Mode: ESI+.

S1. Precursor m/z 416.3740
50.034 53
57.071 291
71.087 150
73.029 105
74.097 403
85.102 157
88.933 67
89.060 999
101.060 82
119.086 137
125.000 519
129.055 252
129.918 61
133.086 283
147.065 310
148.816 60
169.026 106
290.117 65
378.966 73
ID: Composition C24H50NO4+; not identified further. tR 757 s.
Peaks:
  147.065 C6H11O4+
  129.055 C6H9O3+
  119.086 C9H11+
  101.060 C5H9O2+
  85.102 C6H13+
  73.029 C3H5O2+
  71.087 C5H11+
  57.071 C4H9+

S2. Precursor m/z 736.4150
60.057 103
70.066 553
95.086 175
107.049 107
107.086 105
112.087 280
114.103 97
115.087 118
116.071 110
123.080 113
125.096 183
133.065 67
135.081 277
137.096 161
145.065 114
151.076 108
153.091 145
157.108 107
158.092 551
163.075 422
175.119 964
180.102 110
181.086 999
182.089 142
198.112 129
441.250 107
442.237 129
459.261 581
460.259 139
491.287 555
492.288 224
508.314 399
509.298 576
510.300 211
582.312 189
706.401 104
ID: Likely formula C36H57N5O11 ([M+H]+, ion C36H58N5O11+). Likely class: Carboxylic acids and derivatives. tR 626 s.
Peaks:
  460.259 C25H36N2O6+•
  198.112 C10H16NO3+
  181.086 C10H13O3+
  175.119 C6H15N4O2+
  163.075 C10H11O2+
  158.092 C6H12N3O2+
  157.108 C6H13N4O+
  153.091 C9H13O2+
  151.076 C9H11O2+
  145.065 C10H9O+
  137.096 C9H13O+
  135.081 C9H11O+
  133.065 C9H9O+
  125.096 C8H13O+
  123.080 C8H11O+
  116.071 C5H10NO2+
  115.087 C5H11N2O+
  114.103 C5H12N3+
  112.087 C5H10N3+
  107.086 C8H11+
  107.049 C7H7O+
  95.086 C7H11+
  70.066 C4H8N+

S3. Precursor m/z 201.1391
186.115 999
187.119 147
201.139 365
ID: Composition C13H17N2+; not identified further. tR 525 s.
Peaks:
  201.139 C13H17N2+ (precursor)
  186.115 C12H14N2+•

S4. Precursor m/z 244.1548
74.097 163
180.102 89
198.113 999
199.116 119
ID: Composition C12H22NO4+; not identified further. tR 582 s.
Peaks:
  198.113 C10H16NO3+ loss of C2H6O
  180.102 C10H14NO2+ loss of C2H8O2
  74.097 C4H12N+

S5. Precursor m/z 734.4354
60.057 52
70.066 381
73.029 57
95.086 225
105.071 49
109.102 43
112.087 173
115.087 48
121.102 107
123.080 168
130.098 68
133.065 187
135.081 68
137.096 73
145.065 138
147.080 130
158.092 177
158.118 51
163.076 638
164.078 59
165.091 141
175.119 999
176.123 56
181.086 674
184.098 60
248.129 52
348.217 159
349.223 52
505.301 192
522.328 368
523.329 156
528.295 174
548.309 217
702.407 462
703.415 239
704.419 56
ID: Likely formula C37H59N5O10 ([M+H]+, ion C37H60N5O10+). Likely class: Carboxylic acids and derivatives. tR 616 s.
Possible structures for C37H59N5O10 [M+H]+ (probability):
  onnamide E, C=C1CC(OC)(C(O)C(=O)NCC2CC(O)C(C)(C)C(CC(=O)CCCC=CC=CC=CC(=O)NC(CCCNC(=N)N)C(=O)O)O2)OC(C)C1C (0.49)
  none of these (0.51)
Peaks:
  703.415 C36H57N5O9+•
  702.407 C36H56N5O9+ loss of CH4O
  548.309 C27H42N5O7+
  522.328 C25H48NO10+
  348.217 C20H30NO4+
  248.129 C14H18NO3+
  184.098 C9H14NO3+
  181.086 C10H13O3+
  175.119 C6H15N4O2+
  165.091 C10H13O2+
  163.076 C10H11O2+
  158.118 C8H16NO2+
  158.092 C6H12N3O2+
  147.080 C10H11O+
  145.065 C10H9O+
  137.096 C9H13O+
  135.081 C9H11O+
  133.065 C9H9O+
  130.098 C5H12N3O+
  123.080 C8H11O+
  121.102 C9H13+
  115.087 C5H11N2O+
  112.087 C5H10N3+
  109.102 C8H13+
  105.071 C8H9+
  95.086 C7H11+
  73.029 C3H5O2+
  70.066 C4H8N+

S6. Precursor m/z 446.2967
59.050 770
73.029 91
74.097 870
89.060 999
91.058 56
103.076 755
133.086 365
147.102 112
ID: Composition C19H44NO10+; not identified further. Likely class: Organooxygen compounds. tR 534 s.
Peaks:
  147.102 C7H15O3+
  133.086 C6H13O3+
  103.076 C5H11O2+
  89.060 C4H9O2+
  73.029 C3H5O2+
  59.050 C3H7O+

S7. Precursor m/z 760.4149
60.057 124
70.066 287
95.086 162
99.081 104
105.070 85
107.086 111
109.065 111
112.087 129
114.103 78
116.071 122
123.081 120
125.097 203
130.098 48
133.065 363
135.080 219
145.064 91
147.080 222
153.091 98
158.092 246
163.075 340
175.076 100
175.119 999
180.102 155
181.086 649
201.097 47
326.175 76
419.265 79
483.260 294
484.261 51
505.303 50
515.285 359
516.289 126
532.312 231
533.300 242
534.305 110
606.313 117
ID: Likely formula C38H57N5O11 ([M+H]+, ion C38H58N5O11+). Likely class: Carboxylic acids and derivatives. tR 663 s.
Peaks:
  483.260 C25H39O9+
  419.265 C21H39O8+
  326.175 C20H24NO3+
  181.086 C10H13O3+
  180.102 C10H14NO2+
  175.119 C6H15N4O2+
  175.076 C11H11O2+
  163.075 C10H11O2+
  158.092 C6H12N3O2+
  153.091 C9H13O2+
  147.080 C10H11O+
  145.064 C10H9O+
  135.080 C9H11O+
  133.065 C9H9O+
  130.098 C5H12N3O+
  125.097 C8H13O+
  123.081 C8H11O+
  116.071 C5H10NO2+
  114.103 C5H12N3+
  112.087 C5H10N3+
  109.065 C7H9O+
  107.086 C8H11+
  105.070 C8H9+
  99.081 C6H11O+
  95.086 C7H11+
  70.066 C4H8N+

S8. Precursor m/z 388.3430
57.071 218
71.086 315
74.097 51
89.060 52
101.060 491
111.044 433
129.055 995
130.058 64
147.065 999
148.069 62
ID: Composition C22H46NO4+; not identified further. Likely class: Fatty Acyls. tR 771 s.
Peaks:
  147.065 C6H11O4+
  129.055 C6H9O3+
  111.044 C6H7O2+
  101.060 C5H9O2+
  71.086 C5H11+
  57.071 C4H9+

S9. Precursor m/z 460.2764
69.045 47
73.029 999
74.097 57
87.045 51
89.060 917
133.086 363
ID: Likely formula C19H38O11 ([M+NH4]+, ion C19H42NO11+). Likely class: Carboxylic acids and derivatives. tR 542 s.
Possible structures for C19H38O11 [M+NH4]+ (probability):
  O=COCCOCCOCCOCCOCCOCCOCCOCCOCCO (in silico) (0.21)
  none of these (0.79)
Peaks:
  133.086 C6H13O3+
  89.060 C4H9O2+
  87.045 C4H7O2+
  73.029 C3H5O2+

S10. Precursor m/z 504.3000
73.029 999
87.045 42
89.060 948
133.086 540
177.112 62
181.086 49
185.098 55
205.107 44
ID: Likely formula C21H42O12 ([M+NH4]+, ion C21H46NO12+). Likely class: Carboxylic acids and derivatives. tR 548 s.
Peaks:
  205.107 C9H17O5+
  181.086 C10H13O3+
  177.112 C8H17O4+
  133.086 C6H13O3+
  89.060 C4H9O2+
  87.045 C4H7O2+
  73.029 C3H5O2+

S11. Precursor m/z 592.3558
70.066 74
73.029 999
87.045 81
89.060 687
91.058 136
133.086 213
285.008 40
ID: Likely formula C25H50O14 ([M+NH4]+, ion C25H54NO14+). Likely class: Carboxylic acids and derivatives. tR 559 s.
Possible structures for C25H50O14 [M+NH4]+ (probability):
  O=COCCOCCOCCOCCOCCOCCOCCOCCOCCOCCOCCOCCO (in silico) (0.19)
  COC(=O)COCCOCCOCCOCCOCCOCCOCCOCCOCCOCCOCCO (0.05)
  O=C(O)CCOCCOCCOCCOCCOCCOCCOCCOCCOCCOCCOCCO (0.04)
  none of these (0.72)
Peaks:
  133.086 C6H13O3+
  89.060 C4H9O2+
  87.045 C4H7O2+
  73.029 C3H5O2+

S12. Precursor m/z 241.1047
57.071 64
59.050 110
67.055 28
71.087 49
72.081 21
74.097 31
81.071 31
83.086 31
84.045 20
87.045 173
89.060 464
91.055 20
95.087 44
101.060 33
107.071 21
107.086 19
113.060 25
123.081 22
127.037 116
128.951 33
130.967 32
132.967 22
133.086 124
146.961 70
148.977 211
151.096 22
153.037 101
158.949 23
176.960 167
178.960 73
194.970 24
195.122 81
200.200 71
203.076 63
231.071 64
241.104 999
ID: Likely formula C10H18O5 ([M+Na]+, ion C10H18NaO5+). This ion alone may not settle the call. tR 651 s.
Peaks:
  241.104 C10H18NaO5+ (precursor)
  151.096 C6H15O4+ loss of C4H3NaO
  133.086 C6H13O3+
  127.037 C4H8NaO3+
  123.081 C8H11O+
  113.060 C6H9O2+
  107.086 C8H11+
  107.071 C4H11O3+
  101.060 C5H9O2+
  95.087 C7H11+
  91.055 C7H7+
  89.060 C4H9O2+
  87.045 C4H7O2+
  83.086 C6H11+
  81.071 C6H9+
  71.087 C5H11+
  67.055 C5H7+
  59.050 C3H7O+
  57.071 C4H9+

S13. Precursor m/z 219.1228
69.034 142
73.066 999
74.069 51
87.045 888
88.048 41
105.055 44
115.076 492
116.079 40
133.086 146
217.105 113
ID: Likely formula C10H18O5 ([M+H]+, ion C10H19O5+). tR 651 s.
Possible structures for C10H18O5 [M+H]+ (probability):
  (4-ethoxy-4-oxobutan-2-yl) 3-hydroxybutanoate, CCOC(=O)CC(C)OC(=O)CC(C)O (0.41)
  none of these (0.59)
Peaks:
  133.086 C6H13O3+ loss of C4H6O2
  115.076 C6H11O2+
  105.055 C4H9O3+
  87.045 C4H7O2+
  73.066 C4H9O+
  69.034 C4H5O+

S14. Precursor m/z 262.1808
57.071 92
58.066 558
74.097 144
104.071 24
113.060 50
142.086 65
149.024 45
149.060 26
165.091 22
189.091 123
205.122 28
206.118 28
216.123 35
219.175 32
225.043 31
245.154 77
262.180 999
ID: Composition C16H24NO2+; not identified further. tR 589 s.
Peaks:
  262.180 C16H24NO2+ (precursor)
  245.154 C16H21O2+ loss of NH3
  219.175 C15H23O+ loss of HNCO
  206.118 C12H16NO2+ loss of C4H8
  205.122 C13H17O2+ loss of C3H7N
  189.091 C12H13O2+ loss of C4H11N
  165.091 C10H13O2+ loss of C6H11N
  149.060 C9H9O2+
  142.086 C7H12NO2+
  113.060 C6H9O2+
  104.071 C4H10NO2+
  74.097 C4H12N+
  58.066 C3H8N+
  57.071 C4H9+

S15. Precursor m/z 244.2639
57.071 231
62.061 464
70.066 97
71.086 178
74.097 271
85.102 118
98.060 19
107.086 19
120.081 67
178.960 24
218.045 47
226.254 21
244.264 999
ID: Likely formula C15H33NO ([M+H]+, ion C15H34NO+). tR 746 s.
Possible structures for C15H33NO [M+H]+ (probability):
  2-(tridecan-2-ylamino)ethanol, CCCCCCCCCCCC(C)NCCO (0.15)
  none of these (0.85)
Peaks:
  244.264 C15H34NO+ (precursor)
  226.254 C15H32N+ loss of H2O
  85.102 C6H13+
  74.097 C4H12N+
  71.086 C5H11+
  70.066 C4H8N+
  62.061 C2H8NO+
  57.071 C4H9+

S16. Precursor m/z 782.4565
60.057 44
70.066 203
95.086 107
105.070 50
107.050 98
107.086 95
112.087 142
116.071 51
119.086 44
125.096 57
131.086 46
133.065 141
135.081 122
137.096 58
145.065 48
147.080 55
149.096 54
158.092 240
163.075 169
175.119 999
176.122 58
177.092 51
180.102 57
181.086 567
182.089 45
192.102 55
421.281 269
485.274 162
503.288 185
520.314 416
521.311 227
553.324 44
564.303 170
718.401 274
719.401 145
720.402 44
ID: Likely formula C38H63N5O12 ([M+H]+, ion C38H64N5O12+). Likely class: Carboxylic acids and derivatives. tR 596 s.
Possible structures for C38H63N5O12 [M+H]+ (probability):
  C=C1CC(OC)(C(O)C(=O)NC2OCOC3C2OC(CC(CCCC=CC=CC(=O)NC(CCCNC(=N)N)C(=O)O)OC)C(C)(C)C3OC)OC(C)C1C (in silico) (0.10)
  C=C1CC(OC)(C(O)C(=O)NC2OCOC3C2OC(CC(O)CCCCCC=CC=CC(=O)NC(CCCN=C(N)N)C(=O)O)C(C)(C)C3O)OC(C)C1C (0.05)
  none of these (0.85)
Peaks:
  719.401 C37H57N3O11+•
  192.102 C11H14NO2+
  181.086 C10H13O3+
  180.102 C10H14NO2+
  177.092 C11H13O2+
  175.119 C6H15N4O2+
  163.075 C10H11O2+
  158.092 C6H12N3O2+
  149.096 C10H13O+
  147.080 C10H11O+
  145.065 C10H9O+
  137.096 C9H13O+
  135.081 C9H11O+
  133.065 C9H9O+
  131.086 C10H11+
  125.096 C8H13O+
  119.086 C9H11+
  116.071 C5H10NO2+
  112.087 C5H10N3+
  107.086 C8H11+
  107.050 C7H7O+
  105.070 C8H9+
  95.086 C7H11+
  70.066 C4H8N+

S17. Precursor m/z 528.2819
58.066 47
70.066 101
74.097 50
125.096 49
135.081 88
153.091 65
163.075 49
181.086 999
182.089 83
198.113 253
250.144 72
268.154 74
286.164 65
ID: Composition C26H42NO10+; not identified further. Likely class: Pyranodioxins. tR 716 s.
Peaks:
  268.154 C14H22NO4+
  250.144 C14H20NO3+
  198.113 C10H16NO3+
  181.086 C10H13O3+
  163.075 C10H11O2+
  153.091 C9H13O2+
  135.081 C9H11O+
  125.096 C8H13O+
  74.097 C4H12N+
  70.066 C4H8N+
  58.066 C3H8N+

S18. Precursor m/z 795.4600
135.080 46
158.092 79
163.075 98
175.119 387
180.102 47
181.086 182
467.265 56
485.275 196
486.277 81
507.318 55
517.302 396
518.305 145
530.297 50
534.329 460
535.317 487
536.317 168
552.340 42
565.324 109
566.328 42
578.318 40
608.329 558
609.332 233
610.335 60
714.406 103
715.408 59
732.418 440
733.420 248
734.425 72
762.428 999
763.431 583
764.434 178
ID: Unassigned. tR 645 s.

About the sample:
Organism or sample type: Theonella swinhoei
MS platform: Q Exactive
Study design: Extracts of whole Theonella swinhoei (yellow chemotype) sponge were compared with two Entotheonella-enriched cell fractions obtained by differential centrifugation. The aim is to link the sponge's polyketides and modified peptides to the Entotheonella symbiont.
Strain: yellow chemotype
Material: whole sponge
Project: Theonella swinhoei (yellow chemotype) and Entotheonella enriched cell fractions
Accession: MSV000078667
